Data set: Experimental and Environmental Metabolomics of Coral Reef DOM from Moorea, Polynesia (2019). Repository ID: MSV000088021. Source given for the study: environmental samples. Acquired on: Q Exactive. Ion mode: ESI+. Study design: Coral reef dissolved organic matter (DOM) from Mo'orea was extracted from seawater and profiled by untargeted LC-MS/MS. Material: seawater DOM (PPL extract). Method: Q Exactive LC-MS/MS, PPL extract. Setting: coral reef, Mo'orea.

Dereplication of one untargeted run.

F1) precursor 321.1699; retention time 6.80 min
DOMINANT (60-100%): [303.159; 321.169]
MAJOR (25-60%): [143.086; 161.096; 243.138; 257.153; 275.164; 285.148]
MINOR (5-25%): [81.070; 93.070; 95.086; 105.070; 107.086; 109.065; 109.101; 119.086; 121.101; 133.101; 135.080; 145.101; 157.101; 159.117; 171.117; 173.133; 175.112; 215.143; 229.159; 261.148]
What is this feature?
C18H25O5+; most likely C18H24O5 as [M+H]+. No structure assigned.
Annotated peaks: 321.169: C18H25O5+ (precursor); 303.159: C18H23O4+ (loss of H2O); 285.148: C18H21O3+ (loss of 2 H2O); 275.164: C17H23O3+ (loss of CH2O2); 261.148: C16H21O3+ (loss of C2H4O2); 257.153: C17H21O2+ (loss of CH2O2 + H2O); 243.138: C16H19O2+ (loss of C2H6O3); 229.159: C16H21O+ (loss of C2H4O4); 215.143: C15H19O+; 175.112: C12H15O+; 173.133: C13H17+; 171.117: C13H15+; 161.096: C11H13O+; 159.117: C12H15+; 157.101: C12H13+; 145.101: C11H13+; 143.086: C11H11+; 135.080: C9H11O+; 133.101: C10H13+; 119.086: C9H11+; 109.101: C8H13+; 109.065: C7H9O+; 107.086: C8H11+; 105.070: C8H9+; 95.086: C7H11+; 93.070: C7H9+; 81.070: C6H9+

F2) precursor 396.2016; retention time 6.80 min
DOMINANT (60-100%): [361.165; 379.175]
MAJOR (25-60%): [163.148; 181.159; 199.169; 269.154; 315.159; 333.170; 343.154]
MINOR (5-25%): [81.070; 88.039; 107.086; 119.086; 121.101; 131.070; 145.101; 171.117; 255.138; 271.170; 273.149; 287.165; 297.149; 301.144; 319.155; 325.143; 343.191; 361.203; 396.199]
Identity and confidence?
The ion is C20H30NO7+.
Annotated peaks: 396.199: C20H30NO7+ (precursor); 379.175: C20H27O7+ (loss of NH3); 361.165: C20H25O6+ (loss of H2O + NH3); 343.154: C20H23O5+ (loss of 2 H2O + NH3); 333.170: C19H25O5+ (loss of CH5NO2); 325.143: C20H21O4+ (loss of H9NO3); 319.155: C18H23O5+ (loss of C2H7NO2); 315.159: C19H23O4+ (loss of CH7NO3); 301.144: C18H21O4+ (loss of C2H9NO3); 297.149: C19H21O3+ (loss of CH9NO4); 287.165: C18H23O3+; 273.149: C17H21O3+; 271.170: C18H23O2+; 269.154: C18H21O2+; 255.138: C17H19O2+; 199.169: C12H23O2+; 181.159: C12H21O+; 171.117: C13H15+; 163.148: C12H19+; 145.101: C11H13+; 131.070: C6H11O3+; 119.086: C9H11+; 107.086: C8H11+; 81.070: C6H9+

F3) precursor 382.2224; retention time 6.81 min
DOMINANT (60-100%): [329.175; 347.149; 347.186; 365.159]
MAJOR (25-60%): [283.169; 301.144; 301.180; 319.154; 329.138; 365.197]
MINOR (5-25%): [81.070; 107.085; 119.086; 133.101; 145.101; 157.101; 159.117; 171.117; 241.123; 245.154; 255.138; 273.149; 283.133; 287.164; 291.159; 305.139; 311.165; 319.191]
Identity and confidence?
C20H32NO6+; most likely C20H28O6 as [M+NH4]+. No structure assigned.
Annotated peaks: 365.197: C20H29O6+ (loss of NH3); 347.186: C20H27O5+ (loss of H2O + NH3); 329.175: C20H25O4+ (loss of 2 H2O + NH3); 319.191: C19H27O4+ (loss of CH5NO2); 319.154: C18H23O5+ (loss of C2H9NO); 311.165: C20H23O3+ (loss of H9NO3); 305.139: C17H21O5+ (loss of C3H11NO); 301.180: C19H25O3+ (loss of CH7NO3); 301.144: C18H21O4+ (loss of C2H11NO2); 291.159: C17H23O4+ (loss of C3H9NO2); 287.164: C18H23O3+ (loss of C2H9NO3); 283.169: C19H23O2+ (loss of CH9NO4); 283.133: C18H19O3+ (loss of C2H13NO3); 273.149: C17H21O3+; 255.138: C17H19O2+; 245.154: C16H21O2+; 171.117: C13H15+; 159.117: C12H15+; 157.101: C12H13+; 145.101: C11H13+; 133.101: C10H13+; 119.086: C9H11+; 107.085: C8H11+; 81.070: C6H9+

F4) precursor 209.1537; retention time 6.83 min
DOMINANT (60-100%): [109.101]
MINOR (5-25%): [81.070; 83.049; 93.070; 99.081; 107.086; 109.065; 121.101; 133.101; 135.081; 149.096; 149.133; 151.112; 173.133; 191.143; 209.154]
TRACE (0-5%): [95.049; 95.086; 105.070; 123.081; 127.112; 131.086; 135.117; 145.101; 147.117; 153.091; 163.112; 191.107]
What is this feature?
The ion is C13H21O2+.
Annotated peaks: 209.154: C13H21O2+ (precursor); 191.143: C13H19O+ (loss of H2O); 173.133: C13H17+ (loss of 2 H2O); 163.112: C11H15O+ (loss of C2H6O); 151.112: C10H15O+ (loss of C3H6O); 149.133: C11H17+ (loss of C2H4O2); 149.096: C10H13O+ (loss of C3H8O); 135.081: C9H11O+ (loss of C4H10O); 133.101: C10H13+ (loss of C3H8O2); 131.086: C10H11+ (loss of C3H10O2); 127.112: C8H15O+ (loss of C5H6O); 109.101: C8H13+; 109.065: C7H9O+; 107.086: C8H11+; 99.081: C6H11O+; 95.086: C7H11+; 93.070: C7H9+; 83.049: C5H7O+; 81.070: C6H9+

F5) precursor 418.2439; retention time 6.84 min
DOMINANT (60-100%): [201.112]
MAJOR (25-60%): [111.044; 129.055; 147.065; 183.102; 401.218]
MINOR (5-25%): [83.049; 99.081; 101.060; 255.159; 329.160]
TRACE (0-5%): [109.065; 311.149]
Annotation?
The ion is C20H36NO8+.
Annotated peaks: 401.218: C20H33O8+ (loss of NH3); 329.160: C16H25O7+ (loss of C4H11NO); 255.159: C14H23O4+; 201.112: C10H17O4+; 183.102: C10H15O3+; 147.065: C6H11O4+; 129.055: C6H9O3+; 111.044: C6H7O2+; 109.065: C7H9O+; 101.060: C5H9O2+; 99.081: C6H11O+; 83.049: C5H7O+
